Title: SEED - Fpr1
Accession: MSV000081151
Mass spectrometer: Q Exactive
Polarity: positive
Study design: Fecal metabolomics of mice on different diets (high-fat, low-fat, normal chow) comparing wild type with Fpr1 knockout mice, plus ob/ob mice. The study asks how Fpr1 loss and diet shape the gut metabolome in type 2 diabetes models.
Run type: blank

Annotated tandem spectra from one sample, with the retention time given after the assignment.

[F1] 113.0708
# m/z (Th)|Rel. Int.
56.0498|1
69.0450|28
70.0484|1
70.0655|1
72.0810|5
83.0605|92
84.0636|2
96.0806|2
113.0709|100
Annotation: Assigned ions: 83.0605 C4H7N2+, 69.0450 C3H5N2+. Composition C5H9N2O+; not identified further. RT = 5.2 min

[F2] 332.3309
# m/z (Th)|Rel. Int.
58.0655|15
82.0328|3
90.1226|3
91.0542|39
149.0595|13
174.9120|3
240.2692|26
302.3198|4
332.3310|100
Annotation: Assigned ions: 240.2692 C16H34N+, 91.0542 C7H7+, 58.0655 C3H8N+. [M]+ of C23H42N: Benzyl-dimethyl-tetradecylammonium, CCCCCCCCCCCCCC[N+](C)(C)Cc1ccccc1, or an isomer much like it. RT = 5.5 min.
Possible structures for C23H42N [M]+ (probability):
  Benzyl-dimethyl-tetradecylammonium, CCCCCCCCCCCCCC[N+](C)(C)Cc1ccccc1, p=47%
  something else, p=53%

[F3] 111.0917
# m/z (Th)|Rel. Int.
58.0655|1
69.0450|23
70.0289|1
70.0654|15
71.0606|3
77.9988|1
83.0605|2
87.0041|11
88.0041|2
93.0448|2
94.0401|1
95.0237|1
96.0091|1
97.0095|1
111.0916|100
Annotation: Fragment formulas: 83.0605 C4H7N2+, 71.0606 C3H7N2+, 70.0654 C4H8N+, 69.0450 C3H5N2+. Composition C6H11N2+; not identified further. RT = 5.8 min

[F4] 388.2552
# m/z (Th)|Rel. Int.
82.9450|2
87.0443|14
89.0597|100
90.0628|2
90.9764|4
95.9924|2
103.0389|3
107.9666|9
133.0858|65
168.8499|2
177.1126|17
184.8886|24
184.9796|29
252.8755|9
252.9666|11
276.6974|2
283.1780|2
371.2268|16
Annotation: [M+NH4]+ of C16H34O9: Octaethylene glycol, OCCOCCOCCOCCOCCOCCOCCOCCO, or an isomer much like it. RT = 5.7 min.
Possible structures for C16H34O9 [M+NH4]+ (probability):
  Octaethylene glycol, OCCOCCOCCOCCOCCOCCOCCOCCO, p=45%
  something else, p=55%

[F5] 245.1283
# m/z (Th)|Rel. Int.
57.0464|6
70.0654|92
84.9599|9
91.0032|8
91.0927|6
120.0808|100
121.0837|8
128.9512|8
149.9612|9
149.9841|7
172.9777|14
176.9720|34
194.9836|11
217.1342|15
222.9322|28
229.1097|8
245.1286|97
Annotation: Main product ions: 217.1342 C13H17N2O+, 120.0808 C8H10N+, 70.0654 C4H8N+. Ion C14H17N2O2+, likely [M+H]+ of C14H16N2O2; structure open. Likely class: Carboxylic acids and derivatives. RT = 7.1 min.
Possible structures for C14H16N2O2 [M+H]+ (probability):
  cyclo(L-Phe-D-Pro), O=C1NC(Cc2ccccc2)C(=O)N2CCCC12, p=29%
  something else, p=71%

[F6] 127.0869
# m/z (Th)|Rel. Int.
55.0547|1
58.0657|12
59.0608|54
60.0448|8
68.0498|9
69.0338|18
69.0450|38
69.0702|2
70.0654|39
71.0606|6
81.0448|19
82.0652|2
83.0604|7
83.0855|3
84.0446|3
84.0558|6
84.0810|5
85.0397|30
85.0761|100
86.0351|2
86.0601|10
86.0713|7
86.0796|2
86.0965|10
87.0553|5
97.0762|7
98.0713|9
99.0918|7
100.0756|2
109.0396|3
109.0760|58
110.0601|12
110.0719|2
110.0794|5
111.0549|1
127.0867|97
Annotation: Peaks explained: 109.0760 C6H9N2+, 85.0761 C4H9N2+, 85.0397 C3H5N2O+, 70.0654 C4H8N+, 69.0450 C3H5N2+, 59.0608 C2H7N2+. Ion C6H11N2O+, likely [M+H]+ of C6H10N2O; structure open. RT = 5.8 min
